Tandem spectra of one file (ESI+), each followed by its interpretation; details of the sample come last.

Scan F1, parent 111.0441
strong (>30%): 55.0547 [C4H7+ (loss of C2O2)] 83.0493 [C5H7O+ (loss of CO)] 111.0441 [precursor]
medium (5-30%): 55.0184 [C3H3O+ (loss of C3H4O)] 65.0388 [C5H5+ (loss of CH2O2)] 67.0545 [C5H7+ (loss of CO2)] 69.0702 88.0044 93.0699 97.0093
weak (<5%): 56.9653 68.0261 94.0469 94.0658 106.8677
Ion formula C6H7O2+; adduct and structure open. Confidence 0.99. RT = 273 s

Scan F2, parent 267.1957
strong (>30%): 107.0492 [C7H7O+] 111.0806 [C7H11O+] 267.1956 [precursor]
medium (5-30%): 55.0548 [C4H7+] 81.0702 [C6H9+] 93.0700 [C7H9+] 95.0855 [C7H11+] 121.0288 [C7H5O2+] 121.1010 [C9H13+] 147.1170 [C11H15+] 160.0518 205.0486 249.1851 [C16H25O2+ (loss of H2O)]
Ion formula C16H27O3+; adduct and structure open. Confidence 0.98. RT = 279 s

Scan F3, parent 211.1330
strong (>30%): 81.0337 [C5H5O+] 83.0493 [C5H7O+] 83.0857 [C6H11+] 95.0492 [C6H7O+] 193.1224 [C12H17O2+ (loss of H2O)]
medium (5-30%): 55.0548 [C4H7+] 57.0340 [C3H5O+] 67.0546 [C5H7+] 69.0338 [C4H5O+] 69.0702 [C5H9+] 79.0545 [C6H7+] 81.0701 [C6H9+] 91.0543 [C7H7+] 93.0700 [C7H9+] 95.0856 [C7H11+] 97.0648 [C6H9O+] 97.1013 [C7H13+] 105.0699 [C8H9+] 107.0492 [C7H7O+] 107.0856 [C8H11+] 109.0648 [C7H9O+] 111.0805 [C7H11O+] 119.0856 [C9H11+ (loss of C3H8O3)] 121.1013 [C9H13+ (loss of C3H6O3)] 129.0700 [C10H9+ (loss of C2H10O3)] 131.0856 [C10H11+ (loss of C2H8O3)] 133.1012 [C10H13+ (loss of C2H6O3)] 147.0805 [C10H11O+ (loss of C2H8O2)] 147.1168 [C11H15+ (loss of CH2O2 + H2O)] 149.0962 [C10H13O+ (loss of C2H6O2)] 157.1013 [C12H13+ (loss of 3 H2O)] 175.1118 [C12H15O+ (loss of 2 H2O)] 211.1329 [precursor]
weak (<5%): 71.0495 [C4H7O+] 97.0284 [C5H5O2+] 165.1272 [C11H17O+ (loss of CH2O2)]
Ion formula C12H19O3+; adduct and structure open. Confidence 1.00. RT = 280 s

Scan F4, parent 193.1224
strong (>30%): 81.0337 [C5H5O+] 95.0492 [C6H7O+ (loss of C6H10O)]
medium (5-30%): 55.0547 [C4H7+] 67.0546 [C5H7+] 79.0545 [C6H7+] 81.0700 [C6H9+] 83.0857 [C6H11+] 91.0542 [C7H7+] 93.0697 [C7H9+] 95.0855 [C7H11+ (loss of C5H6O2)] 105.0699 [C8H9+ (loss of C4H8O2)] 107.0492 [C7H7O+ (loss of C5H10O)] 107.0855 [C8H11+ (loss of C4H6O2)] 119.0856 [C9H11+ (loss of C3H6O2)] 121.1011 [C9H13+ (loss of C3H4O2)] 129.0700 [C10H9+ (loss of C2H8O2)] 131.0855 [C10H11+ (loss of C2H6O2)] 133.0647 [C9H9O+ (loss of C3H8O)] 133.1013 [C10H13+ (loss of C2H4O2)] 147.0806 [C10H11O+ (loss of C2H6O)] 147.1168 [C11H15+ (loss of CH2O2)] 149.0963 [C10H13O+ (loss of C2H4O)] 157.1011 [C12H13+ (loss of 2 H2O)] 175.1120 [C12H15O+ (loss of H2O)] 175.1480 193.1223 [precursor]
weak (<5%): 83.0493 [C5H7O+] 97.0287 [C5H5O2+ (loss of C7H12)] 97.0649 109.0647 [C7H9O+ (loss of C5H8O)] 109.1012 111.0806 [C7H11O+ (loss of C5H6O)] 142.0776 165.1266
Ion formula C12H17O2+; adduct and structure open. Confidence 1.00. RT = 281 s

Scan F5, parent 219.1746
strong (>30%): 219.1744 [precursor]
medium (5-30%): 71.0859 [C5H11+] 99.0806 [C6H11O+] 105.0336 [C7H5O+] 159.1170 [C12H15+ (loss of C3H8O)] 173.1326 [C13H17+ (loss of C2H6O)] 203.1431 [C14H19O+ (loss of CH4)]
weak (<5%): 67.0546 [C5H7+] 79.0545 [C6H7+] 81.0339 [C5H5O+] 81.0701 [C6H9+] 91.0542 [C7H7+] 93.0700 [C7H9+] 95.0854 [C7H11+] 105.0698 [C8H9+] 107.0857 [C8H11+] 109.0285 109.1012 [C8H13+] 115.0548 [C9H7+] 117.0702 [C9H9+] 119.0857 [C9H11+] 121.0645 [C8H9O+ (loss of C7H14)] 121.1011 [C9H13+ (loss of C6H10O)] 131.0855 [C10H11+ (loss of C5H12O)] 133.1012 [C10H13+ (loss of C5H10O)] 135.1164 [C10H15+ (loss of C5H8O)] 137.0960 [C9H13O+ (loss of C6H10)] 145.0215 145.1010 [C11H13+ (loss of C4H10O)] 151.1117 [C10H15O+ (loss of C5H8)] 157.1013 [C12H13+ (loss of C3H10O)] 161.1324 [C12H17+ (loss of C3H6O)] 183.1168 191.1426 [C13H19O+ (loss of C2H4)] 201.1278 201.1627
Ion formula C15H23O+; adduct and structure open. Confidence 1.00. RT = 282 s

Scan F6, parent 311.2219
strong (>30%): 67.0546 [C5H7+] 71.0859 [C5H11+] 99.0805 [C6H11O+] 109.1012 [C8H13+] 139.1117 [C9H15O+] 293.2112 [C18H29O3+ (loss of H2O)]
medium (5-30%): 55.0547 [C4H7+] 69.0703 [C5H9+] 79.0544 [C6H7+] 81.0701 [C6H9+] 83.0494 [C5H7O+] 83.0858 [C6H11+] 91.0540 [C7H7+] 93.0699 [C7H9+] 95.0493 [C6H7O+] 95.0856 [C7H11+] 97.1012 [C7H13+] 107.0854 [C8H11+] 119.0857 [C9H11+] 121.1010 [C9H13+] 125.0962 [C8H13O+] 133.1012 [C10H13+] 137.0960 [C9H13O+] 145.1007 [C11H13+] 151.1119 [C10H15O+] 155.1067 [C9H15O2+] 159.1168 [C12H15+] 161.0964 [C11H13O+] 163.1119 [C11H15O+] 165.1271 [C11H17O+] 173.1170 [C9H17O3+] 177.1274 [C12H17O+] 195.1380 [C12H19O2+] 257.1906 [C18H25O+ (loss of 3 H2O)] 275.2005 [C18H27O2+ (loss of 2 H2O)] 311.2220 [precursor]
Ion formula C18H31O4+; adduct and structure open. Confidence 1.00. RT = 282 s

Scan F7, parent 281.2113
strong (>30%): 263.2005 [C17H27O2+ (loss of H2O)] 281.2110 [precursor]
medium (5-30%): 55.0547 [C4H7+] 57.0704 [C4H9+] 60.9741 67.0545 [C5H7+] 69.0703 [C5H9+] 71.0858 [C5H11+] 79.0544 [C6H7+] 81.0702 [C6H9+] 83.0857 [C6H11+] 93.0702 [C7H9+] 95.0492 [C6H7O+] 95.0856 [C7H11+] 97.0643 [C6H9O+] 99.0804 [C6H11O+] 107.0856 [C8H11+] 109.1011 [C8H13+] 119.0851 [C9H11+] 121.1013 [C9H13+] 125.1194 133.1014 [C10H13+] 134.9309 135.1161 [C10H15+] 147.1163 [C11H15+] 149.0962 [C10H13O+] 151.1118 [C10H15O+] 153.0713 165.1275 [C11H17O+]
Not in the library, but it fragments like FA 18:3;O offset by -14.0157 = -CH2. Formula C17H28O3, [M+H]+. The scaffold is a hypothesis. RT = 283 s

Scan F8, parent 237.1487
strong (>30%): 71.0859 [C5H11+] 95.0856 [C7H11+] 99.0804 [C6H11O+] 105.0336 [C7H5O+] 137.0960 [C9H13O+] 155.1066 [C9H15O2+ (loss of C5H6O)] 237.1477 [precursor]
medium (5-30%): 55.0547 [C4H7+] 67.0547 [C5H7+] 69.0337 [C4H5O+] 71.0496 [C4H7O+] 81.0337 [C5H5O+] 81.0701 [C6H9+] 85.0285 [C4H5O2+] 91.0541 [C7H7+] 93.0700 [C7H9+] 95.0495 [C6H7O+] 109.1014 [C8H13+] 119.0856 [C9H11+] 151.1116 [C10H15O+ (loss of C4H6O2)] 177.1275 [C12H17O+ (loss of C2H4O2)] 191.1429 [C13H19O+ (loss of CH2O2)] 219.1380 [C14H19O2+ (loss of H2O)]
weak (<5%): 57.0340 79.0546 [C6H7+] 113.0594 [C6H9O2+] 117.8946 131.0860 231.7980
Ion formula C14H21O3+; adduct and structure open. Confidence 0.98. RT = 284 s

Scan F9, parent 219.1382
strong (>30%): 99.0805 [C6H11O+] 105.0334 [C7H5O+] 147.0802 [C10H11O+ (loss of C4H8O)] 159.1169 [C12H15+ (loss of C2H4O2)] 219.1386 [precursor]
medium (5-30%): 53.0392 [C4H5+] 67.0546 [C5H7+] 71.0858 [C5H11+] 81.0337 [C5H5O+] 91.0542 [C7H7+] 95.0492 [C6H7O+] 95.0858 [C7H11+] 105.0700 [C8H9+] 109.0284 [C6H5O2+] 117.0700 [C9H9+] 119.0855 [C9H11+] 121.0647 [C8H9O+ (loss of C6H10O)] 131.0857 [C10H11+ (loss of C4H8O2)] 135.0806 [C9H11O+ (loss of C5H8O)] 140.9999 145.1010 [C11H13+ (loss of C3H6O2)] 147.1175 [C11H15+ (loss of C3H4O2)] 151.1120 [C10H15O+ (loss of C4H4O)] 155.0849 [C12H11+ (loss of C2H8O2)] 157.1015 [C12H13+ (loss of C2H6O2)] 173.1327 [C13H17+ (loss of CH2O2)] 183.1163 [C14H15+ (loss of 2 H2O)] 191.1430 [C13H19O+ (loss of CO)] 201.1274 [C14H17O+ (loss of H2O)] 201.1634 203.1432
weak (<5%): 67.8970 129.0695 [C10H9+ (loss of C4H10O2)] 137.0965 [C9H13O+ (loss of C5H6O)] 173.0757 177.0910 [C11H13O2+ (loss of C3H6)]
Ion formula C14H19O2+; adduct and structure open. Confidence 0.99. RT = 284 s

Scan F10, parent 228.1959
strong (>30%): 67.0546 [C5H7+] 81.0701 [C6H9+] 83.0857 [C6H11+] 95.0856 [C7H11+] 97.1013 [C7H13+] 109.1012 [C8H13+] 175.1482 [C13H19+ (loss of 2 H2O + NH3)]
medium (5-30%): 55.0548 [C4H7+] 69.0702 [C5H9+] 85.0650 [C5H9O+] 93.0699 [C7H9+] 97.0650 [C6H9O+] 105.0696 [C8H9+] 107.0858 [C8H11+] 111.0806 [C7H11O+] 111.1170 [C8H15+] 119.0854 [C9H11+] 123.0805 [C8H11O+] 123.1163 [C9H15+] 133.1014 [C10H13+ (loss of C3H13NO2)] 135.1167 [C10H15+ (loss of C3H11NO2)] 147.1173 [C11H15+ (loss of C2H11NO2)] 149.1327 [C11H17+ (loss of C2H9NO2)] 151.1481 [C11H19+ (loss of C2H7NO2)] 193.1590 [C13H21O+ (loss of H2O + NH3)] 210.1856 [C13H24NO+ (loss of H2O)] 211.1685 [C13H23O2+ (loss of NH3)] 228.1970 [precursor]
weak (<5%): 71.0493 [C4H7O+] 91.0539 [C7H7+] 129.0913 155.1062 165.1634 [C12H21+ (loss of CH5NO2)]
Ion formula C13H26NO2+; adduct and structure open. Likely class: Fatty Acyls. Confidence 1.00. RT = 284 s

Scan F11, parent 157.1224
strong (>30%): 55.0548 [C4H7+] 69.0702 [C5H9+ (loss of C4H8O2)] 83.0493 [C5H7O+ (loss of C4H10O)] 93.0700 [C7H9+ (loss of C2H8O2)] 95.0854 [C7H11+ (loss of C2H6O2)] 97.1012 [C7H13+ (loss of C2H4O2)] 139.1117 [C9H15O+ (loss of H2O)]
medium (5-30%): 55.0184 [C3H3O+] 57.0340 [C3H5O+] 57.0703 [C4H9+] 59.0497 [C3H7O+ (loss of C6H10O)] 67.0547 [C5H7+ (loss of C4H10O2)] 69.0339 [C4H5O+ (loss of C5H12O)] 71.0859 [C5H11+ (loss of C4H6O2)] 73.0650 [C4H9O+ (loss of C5H8O)] 74.9378 79.0545 [C6H7+ (loss of C3H10O2)] 81.0701 [C6H9+ (loss of C3H8O2)] 83.0858 [C6H11+ (loss of C3H6O2)] 97.0650 [C6H9O+ (loss of C3H8O)] 99.0805 [C6H11O+ (loss of C3H6O)] 111.1170 [C8H15+ (loss of CH2O2)] 115.9640 121.1011 [C9H13+ (loss of 2 H2O)] 129.0699 133.9746 142.0778 157.1222 [precursor]
weak (<5%): 71.0493 [C4H7O+ (loss of C5H10O)] 101.0595
Ion C9H17O2+, likely [M+H]+ of C9H16O2; structure open. Likely class: Lactones. Confidence 0.93. RT = 285 s.
Candidates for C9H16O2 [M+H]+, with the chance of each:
  Hept-trans-2-en-1-yl acetate, CCCCC=CCOC(C)=O: 0.07
  hex-2-en-1-yl propanoate, CCCC=CCOC(=O)CC: 0.06
  Delta-nonalactone, CCCCC1CCCC(=O)O1: 0.04
  Allyl hexanoate, C=CCOC(=O)CCCCC: 0.03
  none of these: 0.80

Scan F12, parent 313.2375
strong (>30%): 67.0546 [C5H7+] 71.0858 [C5H11+] 81.0701 [C6H9+] 97.1013 [C7H13+] 99.0805 [C6H11O+] 109.1012 [C8H13+] 125.0961 [C8H13O+] 141.1274 169.1223 189.1122 277.2163 [C18H29O2+ (loss of 2 H2O)] 295.2268 [C18H31O3+ (loss of H2O)]
medium (5-30%): 55.0547 [C4H7+] 69.0702 [C5H9+] 71.0494 79.0545 [C6H7+] 83.0493 [C5H7O+] 83.0857 [C6H11+] 93.0699 [C7H9+] 95.0856 [C7H11+] 105.0699 [C8H9+] 107.0856 [C8H11+] 119.0855 [C9H11+] 121.1013 [C9H13+] 127.1119 [C8H15O+] 133.1012 [C10H13+] 135.1168 [C10H15+] 145.1011 [C11H13+] 147.1170 [C11H15+] 149.1326 [C11H17+] 151.1120 [C10H15O+] 153.1274 [C10H17O+] 161.1326 [C12H17+] 163.1118 [C11H15O+] 179.1432 [C12H19O+] 259.2059 [C18H27O+ (loss of 3 H2O)]
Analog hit: FA 18:2;O3 | [M+H-H2O]+ | delta +2.0157 | +H2. Ion formula C18H33O4+. Treat the relationship as a lead only. RT = 287 s

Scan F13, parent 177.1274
strong (>30%): 177.1274 [precursor]
medium (5-30%): 67.0545 [C5H7+] 79.0545 [C6H7+ (loss of C6H10O)] 81.0699 [C6H9+ (loss of C6H8O)] 91.0543 [C7H7+ (loss of C5H10O)] 93.0700 [C7H9+ (loss of C5H8O)] 95.0856 [C7H11+ (loss of C5H6O)] 107.0493 [C7H7O+ (loss of C5H10)] 107.0857 [C8H11+ (loss of C4H6O)] 117.0700 [C9H9+ (loss of C3H8O)] 119.0854 [C9H11+ (loss of C3H6O)] 121.0648 [C8H9O+ (loss of C4H8)] 121.1013 [C9H13+ (loss of C3H4O)] 131.0856 [C10H11+ (loss of C2H6O)] 133.1015 [C10H13+ (loss of C2H4O)] 135.0804 [C9H11O+ (loss of C3H6)] 135.1169 [C10H15+ (loss of C2H2O)] 149.1326 [C11H17+ (loss of CO)] 159.1170 [C12H15+ (loss of H2O)]
weak (<5%): 55.0185 [C3H3O+] 55.0547 [C4H7+] 56.9654 69.0337 [C4H5O+] 69.0702 [C5H9+] 83.0858 [C6H11+ (loss of C6H6O)] 95.0492 [C6H7O+ (loss of C6H10)] 97.0644 [C6H9O+ (loss of C6H8)] 105.0698 [C8H9+ (loss of C4H8O)] 109.1011 [C8H13+ (loss of C4H4O)] 145.0285 149.0962 [C10H13O+ (loss of C2H4)] 159.0806
Ion formula C12H17O+; adduct and structure open. Confidence 1.00. RT = 287 s

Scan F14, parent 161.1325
strong (>30%): 91.0543 [C7H7+ (loss of C5H10)] 105.0699 [C8H9+ (loss of C4H8)] 119.0856 [C9H11+ (loss of C3H6)] 161.1326 [precursor]
medium (5-30%): 67.0546 [C5H7+ (loss of C7H10)] 81.0700 [C6H9+ (loss of C6H8)] 93.0700 [C7H9+ (loss of C5H8)] 95.0855 [C7H11+ (loss of C5H6)] 133.1012 [C10H13+ (loss of C2H4)]
weak (<5%): 55.0548 [C4H7+] 69.0702 [C5H9+ (loss of C7H8)] 79.0545 [C6H7+ (loss of C6H10)] 117.0696 [C9H9+ (loss of C3H8)] 131.0851
Ion formula C12H17+; adduct and structure open. Confidence 0.99. RT = 288 s

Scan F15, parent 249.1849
strong (>30%): 81.0700 [C6H9+] 93.0700 [C7H9+] 107.0855 [C8H11+] 123.0805 [C8H11O+] 137.0962 [C9H13O+] 249.1849 [precursor]
medium (5-30%): 55.0548 [C4H7+] 57.0704 [C4H9+] 67.0546 [C5H7+] 69.0701 [C5H9+] 71.0496 [C4H7O+] 79.0542 [C6H7+] 81.0337 [C5H5O+] 83.0857 [C6H11+] 85.0648 [C5H9O+] 91.0541 [C7H7+] 95.0491 [C6H7O+] 95.0856 [C7H11+] 105.0698 [C8H9+] 109.0649 [C7H9O+] 109.1010 [C8H13+] 111.0807 [C7H11O+] 119.0857 [C9H11+] 121.1010 [C9H13+] 123.1167 [C9H15+] 133.1010 [C10H13+] 135.1166 [C10H15+] 147.1171 [C11H15+] 149.1327 [C11H17+] 151.1121 [C10H15O+ (loss of C6H10O)] 161.1326 [C12H17+ (loss of C4H8O2)] 171.1170 [C13H15+ (loss of C3H10O2)] 189.1636 [C14H21+ (loss of C2H4O2)] 203.1422 [C14H19O+ (loss of C2H6O)] 213.1626 231.1745 [C16H23O+ (loss of H2O)]
Ion formula C16H25O2+; adduct and structure open. Confidence 1.00. RT = 289 s

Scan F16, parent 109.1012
strong (>30%): 67.0546 [C5H7+ (loss of C3H6)] 81.0701 [C6H9+ (loss of C2H4)] 109.1013 [precursor]
medium (5-30%): 53.0391 [C4H5+ (loss of C4H8)] 55.0548 [C4H7+ (loss of C4H6)] 67.9352 79.0545 [C6H7+ (loss of C2H6)] 81.0337 86.0066
weak (<5%): 65.0391 69.0702 107.0856
Ion formula C8H13+; adduct and structure open. Confidence 1.00. RT = 290 s

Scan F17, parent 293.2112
strong (>30%): 149.0960 [C10H13O+] 151.1117 [C10H15O+] 275.2008 [C18H27O2+ (loss of H2O)] 293.2110 [precursor]
medium (5-30%): 55.0547 [C4H7+] 67.0546 [C5H7+] 69.0702 [C5H9+] 71.0859 [C5H11+] 79.0544 [C6H7+] 81.0700 [C6H9+] 83.0855 [C6H11+] 91.0543 [C7H7+] 93.0700 [C7H9+] 95.0494 [C6H7O+] 95.0856 [C7H11+] 97.1012 [C7H13+] 99.0804 [C6H11O+] 105.0699 [C8H9+] 107.0853 [C8H11+] 109.0648 [C7H9O+] 109.1011 [C8H13+] 119.0856 [C9H11+] 121.1011 [C9H13+] 125.0957 [C8H13O+] 131.0854 [C10H11+] 133.1013 [C10H13+] 135.1165 [C10H15+] 137.0955 [C9H13O+] 141.0908 [C8H13O2+] 145.1011 [C11H13+] 147.1167 [C11H15+] 159.1175 [C12H15+] 161.0959 [C11H13O+] 163.1120 [C11H15O+] 177.1273 [C12H17O+] 257.1895 [C18H25O+ (loss of 2 H2O)]
Ion formula C18H29O3+; adduct and structure open. Likely class: Fatty Acyls. Confidence 1.00. RT = 291 s

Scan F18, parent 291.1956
strong (>30%): 165.0916 [C10H13O2+] 291.1954 [precursor]
medium (5-30%): 55.0547 [C4H7+] 57.0705 [C4H9+] 67.0546 [C5H7+] 79.0545 [C6H7+] 81.0700 [C6H9+] 83.0859 [C6H11+] 85.0647 [C5H9O+] 91.0543 [C7H7+] 93.0696 [C7H9+] 95.0493 [C6H7O+] 95.0855 [C7H11+] 97.1017 [C7H13+] 99.0805 [C6H11O+] 105.0697 [C8H9+] 107.0492 [C7H7O+] 107.0853 [C8H11+] 109.0648 [C7H9O+] 109.1010 [C8H13+] 119.0855 [C9H11+] 131.0853 [C10H11+] 135.0803 [C9H11O+] 137.0962 [C9H13O+] 145.1011 [C11H13+] 147.0807 [C10H11O+] 151.1120 [C10H15O+] 159.1165 [C12H15+] 163.1118 [C11H15O+] 175.1122 [C12H15O+] 193.1215 [C12H17O2+ (loss of C6H10O)] 227.1791 [C17H23+ (loss of CH2O2 + H2O)] 245.1902 [C17H25O+ (loss of CH2O2)] 255.1739 [C18H23O+ (loss of 2 H2O)] 263.1998 [C17H27O2+ (loss of CO)] 273.1852 [C18H25O2+ (loss of H2O)]
Ion formula C18H27O3+; adduct and structure open. Confidence 1.00. RT = 291 s

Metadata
Source given for the study: environmental samples
Mass spectrometer: Q Exactive
Study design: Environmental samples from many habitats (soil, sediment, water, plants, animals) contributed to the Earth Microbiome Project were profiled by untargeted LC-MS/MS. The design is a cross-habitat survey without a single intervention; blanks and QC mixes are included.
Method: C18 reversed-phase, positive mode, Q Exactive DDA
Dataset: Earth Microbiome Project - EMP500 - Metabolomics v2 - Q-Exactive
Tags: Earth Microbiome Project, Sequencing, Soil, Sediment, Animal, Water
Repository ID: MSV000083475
